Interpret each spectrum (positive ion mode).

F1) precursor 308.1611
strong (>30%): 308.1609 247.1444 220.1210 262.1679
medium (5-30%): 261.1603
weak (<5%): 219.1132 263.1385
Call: Formula only (level 4): C15H21N3O4, [M+H]+. Eluted at 478 s.

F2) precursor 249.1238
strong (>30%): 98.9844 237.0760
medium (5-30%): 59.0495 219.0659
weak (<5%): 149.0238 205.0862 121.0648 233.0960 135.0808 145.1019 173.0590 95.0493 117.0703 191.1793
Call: Unknown. Eluted at 481 s.

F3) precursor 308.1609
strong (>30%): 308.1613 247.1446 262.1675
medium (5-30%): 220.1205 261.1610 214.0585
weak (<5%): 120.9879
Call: Unassigned. Eluted at 482 s.

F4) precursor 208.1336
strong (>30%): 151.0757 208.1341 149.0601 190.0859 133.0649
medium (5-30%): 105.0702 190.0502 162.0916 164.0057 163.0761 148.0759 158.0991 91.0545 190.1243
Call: Ion formula C12H18NO2+; adduct and structure open. Eluted at 493 s.

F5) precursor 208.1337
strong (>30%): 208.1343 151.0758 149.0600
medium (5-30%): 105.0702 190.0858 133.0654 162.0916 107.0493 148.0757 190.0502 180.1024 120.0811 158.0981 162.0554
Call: Ion formula C12H18NO2+; adduct and structure open. Eluted at 497 s.

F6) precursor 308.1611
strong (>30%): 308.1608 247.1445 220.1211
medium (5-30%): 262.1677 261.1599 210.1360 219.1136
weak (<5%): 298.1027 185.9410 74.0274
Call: C15H22N3O4+ fits the precursor and fragments; [M+H]+ of C15H21N3O4. Structure not assigned. Eluted at 499 s.

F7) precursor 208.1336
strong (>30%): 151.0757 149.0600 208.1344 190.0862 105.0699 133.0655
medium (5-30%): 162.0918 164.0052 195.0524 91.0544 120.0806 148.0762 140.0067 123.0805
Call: Ion formula C12H18NO2+; adduct and structure open. Eluted at 500 s.

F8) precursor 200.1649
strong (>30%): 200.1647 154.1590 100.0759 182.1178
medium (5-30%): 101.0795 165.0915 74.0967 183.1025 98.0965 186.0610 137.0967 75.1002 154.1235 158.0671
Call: Likely formula C11H21NO2 ([M+H]+, ion C11H22NO2+). Likely class: Carboxylic acids and derivatives. Eluted at 501 s.

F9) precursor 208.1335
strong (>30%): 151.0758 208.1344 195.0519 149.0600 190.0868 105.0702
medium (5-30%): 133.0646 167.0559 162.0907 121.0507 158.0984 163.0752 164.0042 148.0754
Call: Ion formula C12H18NO2+; adduct and structure open. Eluted at 504 s.

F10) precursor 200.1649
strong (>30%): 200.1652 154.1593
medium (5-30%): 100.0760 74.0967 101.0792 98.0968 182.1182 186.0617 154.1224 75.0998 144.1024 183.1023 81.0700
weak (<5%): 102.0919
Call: Likely formula C11H21NO2 ([M+H]+, ion C11H22NO2+). Likely class: Carboxylic acids and derivatives. Eluted at 505 s.

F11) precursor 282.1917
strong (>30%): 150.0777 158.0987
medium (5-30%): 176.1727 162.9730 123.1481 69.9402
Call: No annotation. Eluted at 524 s.

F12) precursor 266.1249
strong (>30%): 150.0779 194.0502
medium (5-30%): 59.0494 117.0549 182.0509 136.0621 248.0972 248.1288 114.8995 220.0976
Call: Likely formula C11H15N5O3 ([M+H]+, ion C11H16N5O3+). Eluted at 526 s.
Possible structures for C11H15N5O3 [M+H]+ (probability): N6-Methyl-deoxyadenosine, CNc1ncnc2c1ncn2C1CC(O)C(CO)O1, p=0.21; none of these, p=0.79

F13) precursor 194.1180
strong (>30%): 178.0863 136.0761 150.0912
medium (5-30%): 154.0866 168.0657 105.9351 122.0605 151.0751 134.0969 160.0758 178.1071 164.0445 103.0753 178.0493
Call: Ion formula C11H16NO2+; adduct and structure open. Eluted at 531 s.

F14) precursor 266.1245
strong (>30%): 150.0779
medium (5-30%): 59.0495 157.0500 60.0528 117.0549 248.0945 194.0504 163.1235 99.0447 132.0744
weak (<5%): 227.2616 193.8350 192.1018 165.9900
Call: Likely formula C11H15N5O3 ([M+H]+, ion C11H16N5O3+). Eluted at 534 s.
Possible structures for C11H15N5O3 [M+H]+ (probability): N6-Methyl-deoxyadenosine, CNc1ncnc2c1ncn2C1CC(O)C(CO)O1, p=0.25; C=C1NC(N)=Nc2c1ncn2C1CC(O)C(CO)O1, p=0.03; none of these, p=0.72

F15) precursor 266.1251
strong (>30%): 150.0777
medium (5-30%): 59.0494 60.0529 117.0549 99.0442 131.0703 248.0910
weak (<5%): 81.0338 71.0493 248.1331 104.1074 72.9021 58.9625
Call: Likely formula C11H15N5O3 ([M+H]+, ion C11H16N5O3+). Eluted at 537 s.
Possible structures for C11H15N5O3 [M+H]+ (probability): N6-Methyl-deoxyadenosine, CNc1ncnc2c1ncn2C1CC(O)C(CO)O1, p=0.25; C=C1NC(N)=Nc2c1ncn2C1CC(O)C(CO)O1, p=0.03; none of these, p=0.72

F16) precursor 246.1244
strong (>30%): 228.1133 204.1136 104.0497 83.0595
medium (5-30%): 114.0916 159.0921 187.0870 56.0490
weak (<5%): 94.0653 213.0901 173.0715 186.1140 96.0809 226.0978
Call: C13H15N3O2, seen as [M+H]+. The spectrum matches 4-Acetamidoantipyrine, CC(=O)Nc1c(C)n(C)n(-c2ccccc2)c1=O (MSI level 2). Eluted at 538 s.

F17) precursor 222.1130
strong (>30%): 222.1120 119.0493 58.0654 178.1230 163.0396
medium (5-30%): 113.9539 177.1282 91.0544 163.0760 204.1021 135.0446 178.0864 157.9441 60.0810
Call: Ion formula C12H16NO3+; adduct and structure open. Eluted at 548 s.

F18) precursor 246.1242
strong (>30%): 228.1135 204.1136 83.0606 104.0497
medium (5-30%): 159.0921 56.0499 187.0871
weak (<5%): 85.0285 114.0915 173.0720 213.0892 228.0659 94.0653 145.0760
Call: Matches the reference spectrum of 4-Acetamidoantipyrine. Formula C13H15N3O2, ion [M+H]+, structure CC(=O)Nc1c(C)n(C)n(-c2ccccc2)c1=O. Eluted at 549 s.

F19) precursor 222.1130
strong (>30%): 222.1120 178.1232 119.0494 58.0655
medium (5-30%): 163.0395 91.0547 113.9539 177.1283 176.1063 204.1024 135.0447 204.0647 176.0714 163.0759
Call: Ion formula C12H16NO3+; adduct and structure open. Eluted at 552 s.

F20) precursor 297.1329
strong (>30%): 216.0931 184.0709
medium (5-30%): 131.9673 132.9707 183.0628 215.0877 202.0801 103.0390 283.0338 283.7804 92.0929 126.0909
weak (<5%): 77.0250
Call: Unassigned. Eluted at 553 s.

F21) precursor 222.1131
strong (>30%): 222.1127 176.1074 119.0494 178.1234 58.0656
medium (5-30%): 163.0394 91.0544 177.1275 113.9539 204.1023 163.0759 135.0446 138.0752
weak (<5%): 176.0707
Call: Likely formula C12H15NO3 ([M+H]+, ion C12H16NO3+). Eluted at 555 s.

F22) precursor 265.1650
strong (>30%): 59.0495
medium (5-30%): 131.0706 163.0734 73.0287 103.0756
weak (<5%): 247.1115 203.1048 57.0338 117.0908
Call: Likely formula C12H24O6 ([M+H]+, ion C12H25O6+). Eluted at 556 s.

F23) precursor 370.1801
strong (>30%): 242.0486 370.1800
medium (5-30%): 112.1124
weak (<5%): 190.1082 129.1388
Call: Amisulpride, CCN1CCCC1CNC(=O)c1cc(S(=O)(=O)CC)c(N)cc1OC; C17H27N3O4S, [M+H]+. No standard was run. Likely class: Benzene and substituted derivatives. Eluted at 557 s.
Possible structures for C17H27N3O4S [M+H]+ (probability): Amisulpride, CCN1CCCC1CNC(=O)c1cc(S(=O)(=O)CC)c(N)cc1OC, p=0.90; none of these, p=0.10

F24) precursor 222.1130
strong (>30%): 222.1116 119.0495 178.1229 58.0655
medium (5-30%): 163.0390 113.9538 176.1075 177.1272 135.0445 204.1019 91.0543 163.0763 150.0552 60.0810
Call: Unassigned. Eluted at 559 s.

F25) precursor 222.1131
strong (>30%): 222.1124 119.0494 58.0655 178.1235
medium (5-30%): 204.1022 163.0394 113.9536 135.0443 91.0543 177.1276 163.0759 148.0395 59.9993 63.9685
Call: Ion formula C12H16NO3+; adduct and structure open. Eluted at 563 s.

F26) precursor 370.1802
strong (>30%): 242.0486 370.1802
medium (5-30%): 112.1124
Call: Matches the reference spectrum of Amisulpride. Formula C17H27N3O4S, ion [M+H]+, structure CCN1CCCC1CNC(=O)c1cc(S(=O)(=O)CC)c(N)cc1OC. Eluted at 564 s.

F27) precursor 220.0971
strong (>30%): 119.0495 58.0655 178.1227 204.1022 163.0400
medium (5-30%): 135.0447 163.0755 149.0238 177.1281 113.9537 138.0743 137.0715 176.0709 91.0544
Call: Ion formula C12H14NO3+; adduct and structure open. Eluted at 567 s.

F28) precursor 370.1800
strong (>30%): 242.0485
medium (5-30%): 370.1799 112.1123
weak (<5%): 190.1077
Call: Amisulpride, CCN1CCCC1CNC(=O)c1cc(S(=O)(=O)CC)c(N)cc1OC; C17H27N3O4S, [M+H]+. No standard was run. Eluted at 568 s.
Possible structures for C17H27N3O4S [M+H]+ (probability): Amisulpride, CCN1CCCC1CNC(=O)c1cc(S(=O)(=O)CC)c(N)cc1OC, p=0.90; none of these, p=0.10

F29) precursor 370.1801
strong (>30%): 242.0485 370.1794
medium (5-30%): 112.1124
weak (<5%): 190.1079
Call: Amisulpride, CCN1CCCC1CNC(=O)c1cc(S(=O)(=O)CC)c(N)cc1OC; C17H27N3O4S, [M+H]+. No standard was run. Eluted at 572 s.
Possible structures for C17H27N3O4S [M+H]+ (probability): Amisulpride, CCN1CCCC1CNC(=O)c1cc(S(=O)(=O)CC)c(N)cc1OC, p=0.90; none of these, p=0.10

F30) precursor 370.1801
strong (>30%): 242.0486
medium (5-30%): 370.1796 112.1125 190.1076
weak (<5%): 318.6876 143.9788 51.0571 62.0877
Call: Amisulpride, CCN1CCCC1CNC(=O)c1cc(S(=O)(=O)CC)c(N)cc1OC; C17H27N3O4S, [M+H]+. No standard was run. Likely class: Benzene and substituted derivatives. Eluted at 576 s.
Possible structures for C17H27N3O4S [M+H]+ (probability): Amisulpride, CCN1CCCC1CNC(=O)c1cc(S(=O)(=O)CC)c(N)cc1OC, p=0.90; none of these, p=0.10

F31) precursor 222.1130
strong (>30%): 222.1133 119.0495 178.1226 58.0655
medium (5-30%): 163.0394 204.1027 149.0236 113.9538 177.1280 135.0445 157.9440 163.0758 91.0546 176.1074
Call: Ion formula C12H16NO3+; adduct and structure open. Eluted at 580 s.

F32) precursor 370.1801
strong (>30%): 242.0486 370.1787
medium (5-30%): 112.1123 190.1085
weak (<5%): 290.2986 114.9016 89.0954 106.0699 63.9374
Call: Amisulpride, CCN1CCCC1CNC(=O)c1cc(S(=O)(=O)CC)c(N)cc1OC; C17H27N3O4S, [M+H]+. No standard was run. Likely class: Benzene and substituted derivatives. Eluted at 580 s.
Possible structures for C17H27N3O4S [M+H]+ (probability): Amisulpride, CCN1CCCC1CNC(=O)c1cc(S(=O)(=O)CC)c(N)cc1OC, p=0.90; none of these, p=0.10

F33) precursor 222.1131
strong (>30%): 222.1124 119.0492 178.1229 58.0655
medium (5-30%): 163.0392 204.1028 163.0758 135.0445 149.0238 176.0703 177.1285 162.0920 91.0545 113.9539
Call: Ion formula C12H16NO3+; adduct and structure open. Eluted at 588 s.

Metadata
MS platform: Q Exactive
Preparation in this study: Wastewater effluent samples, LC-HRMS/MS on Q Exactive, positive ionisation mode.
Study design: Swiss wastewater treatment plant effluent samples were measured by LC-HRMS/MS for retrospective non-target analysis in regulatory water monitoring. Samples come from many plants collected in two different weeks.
Material: wastewater effluent
Method: positive mode LC-MS/MS Q Exactive
Project: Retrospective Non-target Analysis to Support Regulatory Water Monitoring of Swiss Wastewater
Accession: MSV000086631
